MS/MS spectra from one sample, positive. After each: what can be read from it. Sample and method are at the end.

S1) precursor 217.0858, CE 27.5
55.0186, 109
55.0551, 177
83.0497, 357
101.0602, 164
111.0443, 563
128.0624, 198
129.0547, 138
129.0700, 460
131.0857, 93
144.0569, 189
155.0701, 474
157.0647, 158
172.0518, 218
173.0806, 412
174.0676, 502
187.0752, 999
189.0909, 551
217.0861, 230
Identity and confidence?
Ion formula C13H13O3+; adduct and structure open.
Peak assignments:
- 217.0861: C13H13O3+ (precursor)
- 189.0909: C12H13O2+
- 187.0752: C12H11O2+
- 174.0676: C11H10O2+•
- 172.0518: C11H8O2+•
- 157.0647: C11H9O+
- 144.0569: C10H8O+•
- 131.0857: C10H11+
- 129.0700: C10H9+
- 129.0547: C6H9O3+
- 128.0624: C10H8+•
- 111.0443: C6H7O2+
- 101.0602: C5H9O2+
- 83.0497: C5H7O+
- 55.0551: C4H7+
- 55.0186: C3H3O+

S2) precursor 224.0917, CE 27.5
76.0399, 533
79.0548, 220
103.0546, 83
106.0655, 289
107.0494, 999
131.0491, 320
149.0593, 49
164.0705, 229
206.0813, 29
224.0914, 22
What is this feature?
Ion C11H14NO4+, likely [M+H]+ of C11H13NO4; structure open. Class: Phenylpropanoic acids.
Peak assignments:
- 224.0914: C11H14NO4+ (precursor)
- 164.0705: C9H10NO2+
- 149.0593: C9H9O2+
- 131.0491: C9H7O+
- 107.0494: C7H7O+
- 106.0655: C7H8N+
- 103.0546: C8H7+
- 79.0548: C6H7+
- 76.0399: C2H6NO2+
Structure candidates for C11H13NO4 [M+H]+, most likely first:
- O=C(O)CC(NC(=O)CO)c1ccccc1 (in silico) 0.16
- something else 0.84

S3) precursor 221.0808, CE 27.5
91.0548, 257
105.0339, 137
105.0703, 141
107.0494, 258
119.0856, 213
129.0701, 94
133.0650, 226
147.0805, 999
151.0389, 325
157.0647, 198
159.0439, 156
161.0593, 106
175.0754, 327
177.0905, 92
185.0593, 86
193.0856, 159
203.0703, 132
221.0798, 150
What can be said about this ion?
Ion formula C12H13O4+; adduct and structure open.
Peak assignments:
- 221.0798: C12H13O4+ (precursor)
- 203.0703: C12H11O3+
- 193.0856: C11H13O3+
- 185.0593: C12H9O2+
- 177.0905: C11H13O2+
- 175.0754: C11H11O2+
- 161.0593: C10H9O2+
- 159.0439: C10H7O2+
- 157.0647: C11H9O+
- 151.0389: C8H7O3+
- 147.0805: C10H11O+
- 133.0650: C9H9O+
- 129.0701: C10H9+
- 119.0856: C9H11+
- 107.0494: C7H7O+
- 105.0703: C8H9+
- 105.0339: C7H5O+
- 91.0548: C7H7+

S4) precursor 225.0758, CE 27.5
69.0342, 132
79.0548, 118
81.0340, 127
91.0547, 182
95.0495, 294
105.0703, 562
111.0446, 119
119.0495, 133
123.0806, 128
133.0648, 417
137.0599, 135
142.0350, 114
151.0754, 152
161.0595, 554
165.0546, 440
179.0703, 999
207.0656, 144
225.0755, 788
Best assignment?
Ion C11H13O5+, likely [M+H]+ of C11H12O5; structure open.
Peak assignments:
- 225.0755: C11H13O5+ (precursor)
- 207.0656: C11H11O4+
- 179.0703: C10H11O3+
- 165.0546: C9H9O3+
- 161.0595: C10H9O2+
- 151.0754: C9H11O2+
- 137.0599: C8H9O2+
- 133.0648: C9H9O+
- 123.0806: C8H11O+
- 119.0495: C8H7O+
- 111.0446: C6H7O2+
- 105.0703: C8H9+
- 95.0495: C6H7O+
- 91.0547: C7H7+
- 81.0340: C5H5O+
- 79.0548: C6H7+
- 69.0342: C4H5O+
Structure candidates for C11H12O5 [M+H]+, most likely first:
- Trinexapac, O=C1CC(C(=O)O)CC(=O)C1=C(O)C1CC1 0.35
- CC12OC3OC4OC5OC(O1)C1C5C4C3C12 0.06
- O=C1CC2OCCC34CC1OC23COC4=O 0.04
- C=C1OC2CC(=O)C(O)C23C(C)C(=O)OC13 0.04
- massarigenin D, C=C1OC(=O)C2(C(C)C=CC(=O)C2O)C1O 0.04
- something else 0.47

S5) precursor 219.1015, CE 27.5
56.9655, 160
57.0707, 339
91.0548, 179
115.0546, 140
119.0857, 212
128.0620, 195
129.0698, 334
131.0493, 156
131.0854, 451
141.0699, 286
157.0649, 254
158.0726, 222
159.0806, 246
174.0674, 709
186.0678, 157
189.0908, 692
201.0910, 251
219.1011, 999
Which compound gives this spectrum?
Ion formula C13H15O3+; adduct and structure open.
Peak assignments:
- 219.1011: C13H15O3+ (precursor)
- 201.0910: C13H13O2+
- 189.0908: C12H13O2+
- 186.0678: C12H10O2+•
- 174.0674: C11H10O2+•
- 159.0806: C11H11O+
- 158.0726: C11H10O+•
- 157.0649: C11H9O+
- 141.0699: C11H9+
- 131.0854: C10H11+
- 131.0493: C9H7O+
- 129.0698: C10H9+
- 128.0620: C10H8+•
- 119.0857: C9H11+
- 115.0546: C9H7+
- 91.0548: C7H7+
- 57.0707: C4H9+

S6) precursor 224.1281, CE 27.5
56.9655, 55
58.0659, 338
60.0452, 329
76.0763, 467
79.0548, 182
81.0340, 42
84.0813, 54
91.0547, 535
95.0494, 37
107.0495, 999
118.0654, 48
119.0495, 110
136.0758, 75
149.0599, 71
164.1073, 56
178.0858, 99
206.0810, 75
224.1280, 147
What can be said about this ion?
Ion formula C12H18NO3+; adduct and structure open.
Peak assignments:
- 224.1280: C12H18NO3+ (precursor)
- 178.0858: C10H12NO2+
- 164.1073: C10H14NO+
- 149.0599: C9H9O2+
- 136.0758: C8H10NO+
- 119.0495: C8H7O+
- 118.0654: C8H8N+
- 107.0495: C7H7O+
- 91.0547: C7H7+
- 84.0813: C5H10N+
- 81.0340: C5H5O+
- 79.0548: C6H7+
- 76.0763: C3H10NO+
- 60.0452: C2H6NO+
- 58.0659: C3H8N+

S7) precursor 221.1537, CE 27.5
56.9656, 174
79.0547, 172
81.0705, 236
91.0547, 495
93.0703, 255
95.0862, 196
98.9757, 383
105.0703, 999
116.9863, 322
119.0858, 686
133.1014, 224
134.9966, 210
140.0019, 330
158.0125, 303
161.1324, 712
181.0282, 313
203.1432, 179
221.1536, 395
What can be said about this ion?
Ion formula C14H21O2+; adduct and structure open.
Peak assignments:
- 221.1536: C14H21O2+ (precursor)
- 203.1432: C14H19O+
- 161.1324: C12H17+
- 133.1014: C10H13+
- 119.0858: C9H11+
- 105.0703: C8H9+
- 95.0862: C7H11+
- 93.0703: C7H9+
- 91.0547: C7H7+
- 81.0705: C6H9+
- 79.0547: C6H7+

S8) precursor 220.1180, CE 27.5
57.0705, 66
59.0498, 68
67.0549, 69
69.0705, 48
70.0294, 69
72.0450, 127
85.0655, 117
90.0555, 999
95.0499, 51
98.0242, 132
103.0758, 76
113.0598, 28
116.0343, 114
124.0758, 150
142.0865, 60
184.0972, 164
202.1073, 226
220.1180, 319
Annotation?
C9H17NO5, seen as [M+H]+. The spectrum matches pantothenic acid, CC(C)(CO)C(O)C(=O)NCCC(=O)O (MSI level 2).
Peak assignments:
- 220.1180: C9H18NO5+ (precursor)
- 202.1073: C9H16NO4+
- 184.0972: C9H14NO3+
- 142.0865: C7H12NO2+
- 124.0758: C7H10NO+
- 116.0343: C4H6NO3+
- 113.0598: C6H9O2+
- 103.0758: C5H11O2+
- 98.0242: C4H4NO2+
- 95.0499: C6H7O+
- 90.0555: C3H8NO2+
- 85.0655: C5H9O+
- 72.0450: C3H6NO+
- 70.0294: C3H4NO+
- 69.0705: C5H9+
- 67.0549: C5H7+
- 59.0498: C3H7O+
- 57.0705: C4H9+

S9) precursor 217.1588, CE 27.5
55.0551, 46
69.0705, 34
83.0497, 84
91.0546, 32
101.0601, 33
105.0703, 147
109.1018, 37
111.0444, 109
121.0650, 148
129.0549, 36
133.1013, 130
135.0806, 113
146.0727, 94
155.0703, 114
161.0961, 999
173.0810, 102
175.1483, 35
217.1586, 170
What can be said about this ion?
Ion formula C15H21O+; adduct and structure open.
Peak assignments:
- 217.1586: C15H21O+ (precursor)
- 161.0961: C11H13O+
- 135.0806: C9H11O+
- 133.1013: C10H13+
- 121.0650: C8H9O+
- 105.0703: C8H9+
- 83.0497: C5H7O+
- 55.0551: C4H7+

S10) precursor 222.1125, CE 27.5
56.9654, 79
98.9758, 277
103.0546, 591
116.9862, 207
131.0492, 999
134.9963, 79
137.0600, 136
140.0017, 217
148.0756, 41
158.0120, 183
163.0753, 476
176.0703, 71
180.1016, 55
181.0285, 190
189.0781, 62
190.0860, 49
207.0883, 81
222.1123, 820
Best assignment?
Ion formula C12H16NO3+; adduct and structure open.
Peak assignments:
- 222.1123: C12H16NO3+ (precursor)
- 190.0860: C11H12NO2+
- 180.1016: C10H14NO2+
- 176.0703: C10H10NO2+
- 163.0753: C10H11O2+
- 148.0756: C9H10NO+
- 137.0600: C8H9O2+
- 131.0492: C9H7O+
- 103.0546: C8H7+

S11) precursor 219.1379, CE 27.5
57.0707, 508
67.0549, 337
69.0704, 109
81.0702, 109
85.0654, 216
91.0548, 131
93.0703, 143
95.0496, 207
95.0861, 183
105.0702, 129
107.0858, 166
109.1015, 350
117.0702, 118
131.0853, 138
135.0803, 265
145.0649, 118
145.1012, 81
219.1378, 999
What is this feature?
Ion formula C14H19O2+; adduct and structure open.
Peak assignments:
- 219.1378: C14H19O2+ (precursor)
- 145.1012: C11H13+
- 145.0649: C10H9O+
- 135.0803: C9H11O+
- 131.0853: C10H11+
- 117.0702: C9H9+
- 109.1015: C8H13+
- 107.0858: C8H11+
- 105.0702: C8H9+
- 95.0861: C7H11+
- 95.0496: C6H7O+
- 93.0703: C7H9+
- 91.0548: C7H7+
- 85.0654: C5H9O+
- 81.0702: C6H9+
- 69.0704: C5H9+
- 67.0549: C5H7+
- 57.0707: C4H9+

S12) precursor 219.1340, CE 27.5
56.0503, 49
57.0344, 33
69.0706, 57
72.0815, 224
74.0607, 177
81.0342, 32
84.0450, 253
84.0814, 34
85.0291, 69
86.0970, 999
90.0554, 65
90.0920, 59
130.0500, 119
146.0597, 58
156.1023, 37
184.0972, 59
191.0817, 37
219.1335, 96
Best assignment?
Ion C9H19N2O4+, likely [M+H]+ of C9H18N2O4; structure open. Class: Carboxylic acids and derivatives.
Peak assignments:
- 219.1335: C9H19N2O4+ (precursor)
- 184.0972: C9H14NO3+
- 130.0500: C5H8NO3+
- 90.0920: C4H12NO+
- 90.0554: C3H8NO2+
- 86.0970: C5H12N+
- 85.0291: C4H5O2+
- 84.0450: C4H6NO+
- 74.0607: C3H8NO+
- 72.0815: C4H10N+
- 69.0706: C5H9+
- 56.0503: C3H6N+
Structure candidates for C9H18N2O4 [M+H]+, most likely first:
- Leu-Ser, CC(C)CC(N)C(=O)NC(CO)C(=O)O 0.14
- isoleucylserine, CCC(C)C(N)C(=O)NC(CO)C(=O)O 0.07
- something else 0.79

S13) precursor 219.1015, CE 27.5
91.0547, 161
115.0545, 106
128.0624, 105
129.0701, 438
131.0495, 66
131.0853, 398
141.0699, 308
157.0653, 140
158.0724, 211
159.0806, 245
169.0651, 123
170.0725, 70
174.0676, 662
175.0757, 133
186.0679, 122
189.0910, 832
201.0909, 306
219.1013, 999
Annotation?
Ion formula C13H15O3+; adduct and structure open.
Peak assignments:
- 219.1013: C13H15O3+ (precursor)
- 201.0909: C13H13O2+
- 189.0910: C12H13O2+
- 186.0679: C12H10O2+•
- 175.0757: C11H11O2+
- 174.0676: C11H10O2+•
- 169.0651: C12H9O+
- 159.0806: C11H11O+
- 158.0724: C11H10O+•
- 157.0653: C11H9O+
- 141.0699: C11H9+
- 131.0853: C10H11+
- 131.0495: C9H7O+
- 129.0701: C10H9+
- 128.0624: C10H8+•
- 115.0545: C9H7+
- 91.0547: C7H7+

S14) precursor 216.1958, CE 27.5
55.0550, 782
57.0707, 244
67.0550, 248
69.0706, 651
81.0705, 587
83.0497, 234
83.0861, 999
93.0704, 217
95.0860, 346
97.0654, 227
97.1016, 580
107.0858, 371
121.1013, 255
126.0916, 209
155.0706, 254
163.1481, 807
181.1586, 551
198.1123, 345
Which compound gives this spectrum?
Ion formula C12H26NO2+; adduct and structure open.
Peak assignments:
- 181.1586: C12H21O+
- 163.1481: C12H19+
- 121.1013: C9H13+
- 107.0858: C8H11+
- 97.1016: C7H13+
- 97.0654: C6H9O+
- 95.0860: C7H11+
- 93.0704: C7H9+
- 83.0861: C6H11+
- 83.0497: C5H7O+
- 81.0705: C6H9+
- 69.0706: C5H9+
- 67.0550: C5H7+
- 57.0707: C4H9+
- 55.0550: C4H7+
Structure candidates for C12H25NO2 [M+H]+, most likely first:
- 12-hydroxydodecanamide, NC(=O)CCCCCCCCCCCO 0.15
- 3-hydroxydodecanamide, CCCCCCCCCC(O)CC(N)=O 0.07
- something else 0.78

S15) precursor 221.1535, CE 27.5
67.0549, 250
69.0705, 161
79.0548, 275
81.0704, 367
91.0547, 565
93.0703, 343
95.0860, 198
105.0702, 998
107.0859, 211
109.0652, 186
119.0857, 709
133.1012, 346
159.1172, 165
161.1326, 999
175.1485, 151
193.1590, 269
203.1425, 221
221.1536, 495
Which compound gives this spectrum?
Ion formula C14H21O2+; adduct and structure open.
Peak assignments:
- 221.1536: C14H21O2+ (precursor)
- 203.1425: C14H19O+
- 193.1590: C13H21O+
- 175.1485: C13H19+
- 161.1326: C12H17+
- 159.1172: C12H15+
- 133.1012: C10H13+
- 119.0857: C9H11+
- 109.0652: C7H9O+
- 107.0859: C8H11+
- 105.0702: C8H9+
- 95.0860: C7H11+
- 93.0703: C7H9+
- 91.0547: C7H7+
- 81.0704: C6H9+
- 79.0548: C6H7+
- 69.0705: C5H9+
- 67.0549: C5H7+

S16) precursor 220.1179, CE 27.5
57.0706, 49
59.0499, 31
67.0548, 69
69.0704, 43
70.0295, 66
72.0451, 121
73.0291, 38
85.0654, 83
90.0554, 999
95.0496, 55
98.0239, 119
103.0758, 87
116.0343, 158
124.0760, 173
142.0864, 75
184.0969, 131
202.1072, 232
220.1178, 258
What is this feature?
[M+H]+, C9H17NO5, CC(C)(CO)C(O)C(=O)NCCC(=O)O, pantothenic acid [level 2].
Peak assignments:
- 220.1178: C9H18NO5+ (precursor)
- 202.1072: C9H16NO4+
- 184.0969: C9H14NO3+
- 142.0864: C7H12NO2+
- 124.0760: C7H10NO+
- 116.0343: C4H6NO3+
- 103.0758: C5H11O2+
- 98.0239: C4H4NO2+
- 95.0496: C6H7O+
- 90.0554: C3H8NO2+
- 85.0654: C5H9O+
- 73.0291: C3H5O2+
- 72.0451: C3H6NO+
- 70.0295: C3H4NO+
- 69.0704: C5H9+
- 67.0548: C5H7+
- 59.0499: C3H7O+
- 57.0706: C4H9+

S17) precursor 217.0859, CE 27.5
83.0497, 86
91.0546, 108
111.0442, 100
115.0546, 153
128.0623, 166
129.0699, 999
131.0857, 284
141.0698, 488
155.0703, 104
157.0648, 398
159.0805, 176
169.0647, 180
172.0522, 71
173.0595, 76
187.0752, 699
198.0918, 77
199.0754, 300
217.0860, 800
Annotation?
Ion formula C13H13O3+; adduct and structure open.
Peak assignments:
- 217.0860: C13H13O3+ (precursor)
- 199.0754: C13H11O2+
- 187.0752: C12H11O2+
- 173.0595: C11H9O2+
- 169.0647: C12H9O+
- 159.0805: C11H11O+
- 157.0648: C11H9O+
- 141.0698: C11H9+
- 131.0857: C10H11+
- 129.0699: C10H9+
- 128.0623: C10H8+•
- 115.0546: C9H7+
- 111.0442: C6H7O2+
- 91.0546: C7H7+
- 83.0497: C5H7O+

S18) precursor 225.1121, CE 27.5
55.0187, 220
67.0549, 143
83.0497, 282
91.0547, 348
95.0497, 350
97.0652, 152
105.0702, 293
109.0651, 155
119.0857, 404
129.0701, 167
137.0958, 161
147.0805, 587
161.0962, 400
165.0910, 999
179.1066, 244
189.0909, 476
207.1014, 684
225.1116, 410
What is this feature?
Ion formula C12H17O4+; adduct and structure open.
Peak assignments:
- 225.1116: C12H17O4+ (precursor)
- 207.1014: C12H15O3+
- 189.0909: C12H13O2+
- 179.1066: C11H15O2+
- 165.0910: C10H13O2+
- 161.0962: C11H13O+
- 147.0805: C10H11O+
- 137.0958: C9H13O+
- 129.0701: C10H9+
- 119.0857: C9H11+
- 109.0651: C7H9O+
- 105.0702: C8H9+
- 97.0652: C6H9O+
- 95.0497: C6H7O+
- 91.0547: C7H7+
- 83.0497: C5H7O+
- 67.0549: C5H7+
- 55.0187: C3H3O+

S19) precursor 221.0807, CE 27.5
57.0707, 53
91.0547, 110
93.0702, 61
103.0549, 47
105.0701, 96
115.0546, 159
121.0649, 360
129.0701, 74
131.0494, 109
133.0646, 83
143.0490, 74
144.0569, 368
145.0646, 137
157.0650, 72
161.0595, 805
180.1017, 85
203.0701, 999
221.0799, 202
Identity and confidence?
Ion formula C12H13O4+; adduct and structure open.
Peak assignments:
- 221.0799: C12H13O4+ (precursor)
- 203.0701: C12H11O3+
- 161.0595: C10H9O2+
- 157.0650: C11H9O+
- 145.0646: C10H9O+
- 144.0569: C10H8O+•
- 143.0490: C10H7O+
- 133.0646: C9H9O+
- 131.0494: C9H7O+
- 129.0701: C10H9+
- 121.0649: C8H9O+
- 115.0546: C9H7+
- 105.0701: C8H9+
- 103.0549: C8H7+
- 93.0702: C7H9+
- 91.0547: C7H7+
- 57.0707: C4H9+

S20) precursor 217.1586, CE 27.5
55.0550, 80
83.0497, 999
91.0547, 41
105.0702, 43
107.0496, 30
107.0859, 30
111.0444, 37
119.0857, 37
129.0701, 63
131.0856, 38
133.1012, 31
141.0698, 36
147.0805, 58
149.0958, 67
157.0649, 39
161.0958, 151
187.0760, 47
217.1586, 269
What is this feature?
Ion formula C15H21O+; adduct and structure open.
Peak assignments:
- 217.1586: C15H21O+ (precursor)
- 161.0958: C11H13O+
- 149.0958: C10H13O+
- 147.0805: C10H11O+
- 129.0701: C10H9+
- 105.0702: C8H9+
- 91.0547: C7H7+
- 83.0497: C5H7O+
- 55.0550: C4H7+

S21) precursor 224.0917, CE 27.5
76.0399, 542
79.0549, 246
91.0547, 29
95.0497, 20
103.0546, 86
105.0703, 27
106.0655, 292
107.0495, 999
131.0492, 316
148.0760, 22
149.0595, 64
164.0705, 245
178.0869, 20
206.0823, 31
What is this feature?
Ion C11H14NO4+, likely [M+H]+ of C11H13NO4; structure open. Class: Phenylpropanoic acids.
Peak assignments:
- 164.0705: C9H10NO2+
- 149.0595: C9H9O2+
- 131.0492: C9H7O+
- 107.0495: C7H7O+
- 106.0655: C7H8N+
- 103.0546: C8H7+
- 79.0549: C6H7+
- 76.0399: C2H6NO2+
Structure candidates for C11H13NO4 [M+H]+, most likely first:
- O=C(O)CC(NC(=O)CO)c1ccccc1 (in silico) 0.16
- something else 0.84

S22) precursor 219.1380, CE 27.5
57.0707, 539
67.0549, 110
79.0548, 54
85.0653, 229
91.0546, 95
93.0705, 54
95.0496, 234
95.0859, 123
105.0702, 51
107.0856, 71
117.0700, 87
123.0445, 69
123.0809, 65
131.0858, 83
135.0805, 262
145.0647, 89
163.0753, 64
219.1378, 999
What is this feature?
Ion formula C14H19O2+; adduct and structure open.
Peak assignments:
- 219.1378: C14H19O2+ (precursor)
- 163.0753: C10H11O2+
- 145.0647: C10H9O+
- 135.0805: C9H11O+
- 131.0858: C10H11+
- 123.0809: C8H11O+
- 123.0445: C7H7O2+
- 117.0700: C9H9+
- 107.0856: C8H11+
- 105.0702: C8H9+
- 95.0859: C7H11+
- 95.0496: C6H7O+
- 93.0705: C7H9+
- 91.0546: C7H7+
- 85.0653: C5H9O+
- 79.0548: C6H7+
- 67.0549: C5H7+
- 57.0707: C4H9+

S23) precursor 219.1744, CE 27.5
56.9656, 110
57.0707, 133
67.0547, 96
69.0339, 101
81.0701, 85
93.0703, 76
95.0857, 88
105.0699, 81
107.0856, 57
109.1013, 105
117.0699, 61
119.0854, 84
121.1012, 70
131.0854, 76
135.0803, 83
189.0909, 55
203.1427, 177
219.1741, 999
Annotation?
Ion formula C15H23O+; adduct and structure open.
Peak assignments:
- 219.1741: C15H23O+ (precursor)
- 203.1427: C14H19O+
- 135.0803: C9H11O+
- 131.0854: C10H11+
- 121.1012: C9H13+
- 119.0854: C9H11+
- 117.0699: C9H9+
- 109.1013: C8H13+
- 107.0856: C8H11+
- 105.0699: C8H9+
- 95.0857: C7H11+
- 93.0703: C7H9+
- 81.0701: C6H9+
- 69.0339: C4H5O+
- 67.0547: C5H7+
- 57.0707: C4H9+

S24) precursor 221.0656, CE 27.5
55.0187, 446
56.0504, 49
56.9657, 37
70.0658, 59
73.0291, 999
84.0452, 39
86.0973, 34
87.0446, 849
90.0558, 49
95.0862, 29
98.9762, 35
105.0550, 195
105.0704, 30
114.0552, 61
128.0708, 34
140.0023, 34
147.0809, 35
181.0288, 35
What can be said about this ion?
Ion C8H13O7+, likely [M+H]+ of C8H12O7; structure open.
Peak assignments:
- 105.0550: C4H9O3+
- 87.0446: C4H7O2+
- 73.0291: C3H5O2+
- 55.0187: C3H3O+

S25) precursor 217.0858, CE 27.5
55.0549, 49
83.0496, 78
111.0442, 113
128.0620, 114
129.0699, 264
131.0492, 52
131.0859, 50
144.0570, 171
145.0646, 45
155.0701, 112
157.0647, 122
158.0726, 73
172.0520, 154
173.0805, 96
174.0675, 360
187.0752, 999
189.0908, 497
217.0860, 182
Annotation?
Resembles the [M+H]+ spectrum of 2-Methoxy-1-naphthaldehyde (COc1ccc2ccccc2c1C=O, m/z 187.0754); the precursor differs by +CH2O. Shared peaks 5, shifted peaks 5. So [M+H]+ of C13H12O3. The formula is firmer than the structure.
Peak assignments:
- 217.0860: C13H13O3+ (precursor)
- 189.0908: C12H13O2+
- 187.0752: C12H11O2+
- 174.0675: C11H10O2+•
- 172.0520: C11H8O2+•
- 157.0647: C11H9O+
- 145.0646: C10H9O+
- 144.0570: C10H8O+•
- 131.0859: C10H11+
- 131.0492: C9H7O+
- 129.0699: C10H9+
- 128.0620: C10H8+•

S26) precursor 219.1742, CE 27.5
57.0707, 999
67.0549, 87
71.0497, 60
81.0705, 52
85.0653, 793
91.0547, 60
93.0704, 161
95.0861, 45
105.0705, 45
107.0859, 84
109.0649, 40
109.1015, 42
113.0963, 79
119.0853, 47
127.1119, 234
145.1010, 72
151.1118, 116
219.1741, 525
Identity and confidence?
Ion formula C15H23O+; adduct and structure open.
Peak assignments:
- 219.1741: C15H23O+ (precursor)
- 151.1118: C10H15O+
- 145.1010: C11H13+
- 127.1119: C8H15O+
- 119.0853: C9H11+
- 113.0963: C7H13O+
- 109.1015: C8H13+
- 109.0649: C7H9O+
- 107.0859: C8H11+
- 105.0705: C8H9+
- 95.0861: C7H11+
- 93.0704: C7H9+
- 91.0547: C7H7+
- 85.0653: C5H9O+
- 81.0705: C6H9+
- 71.0497: C4H7O+
- 67.0549: C5H7+
- 57.0707: C4H9+

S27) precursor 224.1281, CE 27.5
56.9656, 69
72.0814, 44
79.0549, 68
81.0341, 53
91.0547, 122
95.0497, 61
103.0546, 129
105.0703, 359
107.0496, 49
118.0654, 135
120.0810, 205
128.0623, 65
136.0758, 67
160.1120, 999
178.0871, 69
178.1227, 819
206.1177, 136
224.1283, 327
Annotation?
Ion formula C12H18NO3+; adduct and structure open. Class: Carboxylic acids and derivatives.
Peak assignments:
- 224.1283: C12H18NO3+ (precursor)
- 206.1177: C12H16NO2+
- 178.1227: C11H16NO+
- 178.0871: C10H12NO2+
- 160.1120: C11H14N+
- 136.0758: C8H10NO+
- 120.0810: C8H10N+
- 118.0654: C8H8N+
- 107.0496: C7H7O+
- 105.0703: C8H9+
- 103.0546: C8H7+
- 95.0497: C6H7O+
- 91.0547: C7H7+
- 81.0341: C5H5O+
- 79.0549: C6H7+
- 72.0814: C4H10N+

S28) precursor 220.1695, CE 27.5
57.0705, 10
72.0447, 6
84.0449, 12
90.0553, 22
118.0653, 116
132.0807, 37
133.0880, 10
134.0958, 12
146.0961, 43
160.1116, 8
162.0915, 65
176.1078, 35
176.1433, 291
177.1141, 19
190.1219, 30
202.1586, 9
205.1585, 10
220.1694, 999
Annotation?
Ion C14H22NO+, likely [M+H]+ of C14H21NO; structure open.
Peak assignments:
- 220.1694: C14H22NO+ (precursor)
- 190.1219: C12H16NO+
- 176.1433: C12H18N+
- 176.1078: C11H14NO+
- 162.0915: C10H12NO+
- 146.0961: C10H12N+
- 134.0958: C9H12N+
- 132.0807: C9H10N+
- 118.0653: C8H8N+
- 84.0449: C4H6NO+
Structure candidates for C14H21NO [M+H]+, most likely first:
- 4-(4-butylphenyl)morpholine, CCCCc1ccc(N2CCOCC2)cc1 0.14
- 4-[4-(2-methylpropyl)phenyl]morpholine, CC(C)Cc1ccc(N2CCOCC2)cc1 0.05
- 4-[3-(2-methylpropyl)phenyl]morpholine, CC(C)Cc1cccc(N2CCOCC2)c1 0.04
- something else 0.77

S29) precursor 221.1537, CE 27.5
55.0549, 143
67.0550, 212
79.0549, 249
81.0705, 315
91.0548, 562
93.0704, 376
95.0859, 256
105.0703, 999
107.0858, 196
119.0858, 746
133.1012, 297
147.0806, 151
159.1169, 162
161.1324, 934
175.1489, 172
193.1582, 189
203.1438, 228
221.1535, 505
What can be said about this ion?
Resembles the [M+H]+ spectrum of 8a-methyl-3,5-dimethylidene-dodecahydronaphtho[2,3-b]furan-2-one (C=C1C(=O)OC2CC3(C)CCCC(=C)C3CC12, m/z 233.1536); the precursor differs by -C. (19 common, 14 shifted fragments) So [M+H]+ of C14H20O2. Treat the relationship as a lead only.
Peak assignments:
- 221.1535: C14H21O2+ (precursor)
- 203.1438: C14H19O+
- 193.1582: C13H21O+
- 175.1489: C13H19+
- 161.1324: C12H17+
- 159.1169: C12H15+
- 147.0806: C10H11O+
- 133.1012: C10H13+
- 119.0858: C9H11+
- 107.0858: C8H11+
- 105.0703: C8H9+
- 95.0859: C7H11+
- 93.0704: C7H9+
- 91.0548: C7H7+
- 81.0705: C6H9+
- 79.0549: C6H7+
- 67.0550: C5H7+
- 55.0549: C4H7+

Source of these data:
Species named by the depositors: Ginkgo biloba
Instrument: Q Exactive
Project: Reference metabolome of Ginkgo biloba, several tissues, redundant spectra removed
